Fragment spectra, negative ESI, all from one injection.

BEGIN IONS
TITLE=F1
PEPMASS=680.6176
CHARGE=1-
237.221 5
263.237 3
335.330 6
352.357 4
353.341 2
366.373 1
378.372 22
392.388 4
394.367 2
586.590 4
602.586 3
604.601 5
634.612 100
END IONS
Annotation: Ion formula C42H82NO5-; adduct and structure open. Class: Sphingolipids. Retention time: 10.2 min. Energy setting: 35.
Peaks: 634.612 = C41H80NO3- (CH2O2 lost); 604.601 = C40H78NO2- (C2H4O3 lost); 586.590 = C40H76NO- (C2H6O4 lost); 392.388 = C26H50NO-; 378.372 = C25H48NO-; 335.330 = C23H43O-; 237.221 = C16H29O-

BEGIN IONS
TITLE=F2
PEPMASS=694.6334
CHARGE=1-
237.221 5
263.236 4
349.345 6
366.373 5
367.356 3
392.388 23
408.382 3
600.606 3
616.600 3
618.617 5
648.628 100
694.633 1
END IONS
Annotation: Ion formula C43H84NO5-; adduct and structure open. Class: Sphingolipids. Retention time: 10.4 min. Energy setting: 35.
Peaks: 694.633 = C43H84NO5- precursor; 648.628 = C42H82NO3- (CH2O2 lost); 618.617 = C41H80NO2- (C2H4O3 lost); 392.388 = C26H50NO-; 366.373 = C24H48NO-; 349.345 = C24H45O-; 237.221 = C16H29O-

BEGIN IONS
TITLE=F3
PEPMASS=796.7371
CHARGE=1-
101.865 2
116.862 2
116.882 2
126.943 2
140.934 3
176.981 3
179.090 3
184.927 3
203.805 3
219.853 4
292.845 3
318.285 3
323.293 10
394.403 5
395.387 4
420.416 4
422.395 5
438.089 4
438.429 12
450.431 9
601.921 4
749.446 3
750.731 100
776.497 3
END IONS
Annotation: Ion formula C49H98NO6-; adduct and structure open. Class: Sphingolipids. Retention time: 11.6 min. Energy setting: 35.
Peaks: 750.731 = C48H96NO4- (CH2O2 lost); 438.429 = C28H56NO2-; 395.387 = C26H51O2-; 394.403 = C26H52NO-; 323.293 = C21H39O2-

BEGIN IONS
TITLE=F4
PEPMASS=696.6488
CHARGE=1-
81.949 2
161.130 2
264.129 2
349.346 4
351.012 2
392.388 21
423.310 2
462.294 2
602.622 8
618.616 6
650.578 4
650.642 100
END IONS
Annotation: C42H85NO3, [M+HCOO]-: Cer 42:0;O2 or an isomer (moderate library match). Class: ceramide. Retention time: 10.7 min. Energy setting: 35.
Peaks: 650.642 = C42H84NO3- (CH2O2 lost); 618.616 = C41H80NO2- (C2H6O3 lost); 392.388 = C26H50NO-; 349.346 = C24H45O-

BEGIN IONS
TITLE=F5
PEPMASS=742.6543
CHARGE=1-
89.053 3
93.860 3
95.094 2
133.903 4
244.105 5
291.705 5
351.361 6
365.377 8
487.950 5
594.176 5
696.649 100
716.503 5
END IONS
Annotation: Ion formula C44H88NO7-; adduct and structure open. Class: Sphingolipids. Retention time: 10.2 min. Energy setting: 35.
Peaks: 696.649 = C43H86NO5- (CH2O2 lost); 365.377 = C25H49O-; 351.361 = C24H47O-

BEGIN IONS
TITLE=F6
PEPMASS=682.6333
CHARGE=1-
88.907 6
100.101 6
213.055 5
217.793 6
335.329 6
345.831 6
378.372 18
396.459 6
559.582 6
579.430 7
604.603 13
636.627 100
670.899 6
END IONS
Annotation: Ion formula C42H84NO5-; adduct and structure open. Class: Sphingolipids. Retention time: 10.4 min. Energy setting: 35.
Peaks: 636.627 = C41H82NO3- (CH2O2 lost); 378.372 = C25H48NO-; 335.329 = C23H43O-

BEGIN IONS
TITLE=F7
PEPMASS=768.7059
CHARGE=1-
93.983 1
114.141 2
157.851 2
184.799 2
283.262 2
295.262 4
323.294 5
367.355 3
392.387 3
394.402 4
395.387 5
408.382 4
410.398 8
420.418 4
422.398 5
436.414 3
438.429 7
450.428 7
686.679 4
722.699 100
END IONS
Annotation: Ion formula C47H94NO6-; adduct and structure open. Class: Sphingolipids. Retention time: 11.2 min. Energy setting: 35.
Peaks: 722.699 = C46H92NO4- (CH2O2 lost); 686.679 = C46H88NO2- (CH6O4 lost); 450.428 = C29H56NO2-; 438.429 = C28H56NO2-; 422.398 = C27H52NO2-; 410.398 = C26H52NO2-; 395.387 = C26H51O2-; 323.294 = C21H39O2-

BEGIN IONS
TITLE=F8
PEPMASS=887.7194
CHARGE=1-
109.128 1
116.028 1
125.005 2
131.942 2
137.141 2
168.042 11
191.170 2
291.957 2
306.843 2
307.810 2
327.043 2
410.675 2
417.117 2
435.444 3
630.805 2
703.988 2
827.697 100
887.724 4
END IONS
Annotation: SM 44:1;O2, C49H99N2O6P, [M+HCOO]-; sphingomyelin by its class-specific fragments. Sum composition; the individual chains are not resolved. Retention time: 10.2 min. Energy setting: 35.
Peaks: 887.724 = C50H100N2O8P- precursor; 827.697 = C48H96N2O6P- (C2H4O2 lost); 168.042 = C4H11NO4P-

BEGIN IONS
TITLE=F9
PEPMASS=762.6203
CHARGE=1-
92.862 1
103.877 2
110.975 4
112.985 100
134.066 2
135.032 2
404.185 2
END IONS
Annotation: Ion formula C44H85NNaO7-; adduct and structure open. Another ion of the same compound would help confirm this. Retention time: 10.5 min. Energy setting: 35.
Peaks: 112.985 = C2H2NaO4-

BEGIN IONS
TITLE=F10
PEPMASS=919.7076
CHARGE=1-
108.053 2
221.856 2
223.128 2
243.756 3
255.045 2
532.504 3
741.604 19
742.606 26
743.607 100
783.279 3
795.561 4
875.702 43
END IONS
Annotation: Unassigned. Retention time: 10.3 min. Energy setting: 35.

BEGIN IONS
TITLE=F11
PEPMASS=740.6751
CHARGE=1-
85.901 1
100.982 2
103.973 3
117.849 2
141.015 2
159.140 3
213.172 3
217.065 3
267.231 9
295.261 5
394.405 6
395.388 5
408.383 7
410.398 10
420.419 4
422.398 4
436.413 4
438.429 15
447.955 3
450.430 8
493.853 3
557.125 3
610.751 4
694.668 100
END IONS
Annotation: Ion formula C45H90NO6-; adduct and structure open. Class: Sphingolipids. Retention time: 10.7 min. Energy setting: 35.
Peaks: 694.668 = C44H88NO4- (CH2O2 lost); 450.430 = C29H56NO2-; 438.429 = C28H56NO2-; 420.419 = C28H54NO-; 410.398 = C26H52NO2-; 408.383 = C26H50NO2-; 395.388 = C26H51O2-; 267.231 = C17H31O2-

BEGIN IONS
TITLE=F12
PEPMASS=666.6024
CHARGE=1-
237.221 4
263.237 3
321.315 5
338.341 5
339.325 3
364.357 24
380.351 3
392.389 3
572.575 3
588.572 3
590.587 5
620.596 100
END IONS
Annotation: Ion formula C41H80NO5-; adduct and structure open. Class: Sphingolipids. Retention time: 9.9 min. Energy setting: 35.
Peaks: 620.596 = C40H78NO3- (CH2O2 lost); 364.357 = C24H46NO-; 338.341 = C22H44NO-; 321.315 = C22H41O-; 237.221 = C16H29O-

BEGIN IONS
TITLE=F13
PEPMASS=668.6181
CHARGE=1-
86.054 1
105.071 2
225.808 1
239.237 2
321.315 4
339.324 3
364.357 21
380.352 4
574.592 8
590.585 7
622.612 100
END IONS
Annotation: Ion formula C41H82NO5-; adduct and structure open. Class: Sphingolipids. Retention time: 10.1 min. Energy setting: 35.
Peaks: 622.612 = C40H80NO3- (CH2O2 lost); 590.585 = C39H76NO2- (C2H6O3 lost); 364.357 = C24H46NO-; 321.315 = C22H41O-

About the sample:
Sample origin: Homo sapiens
Acquired on: Obitrap ID-X Tribrid
Sample metadata: time: 2-10 days (fresh, pre-placement); method: HILIC, negative ESI, metabolomics; decomposition stage: Fresh; material: tibial bone; clinical group: deceased body donor
Dataset: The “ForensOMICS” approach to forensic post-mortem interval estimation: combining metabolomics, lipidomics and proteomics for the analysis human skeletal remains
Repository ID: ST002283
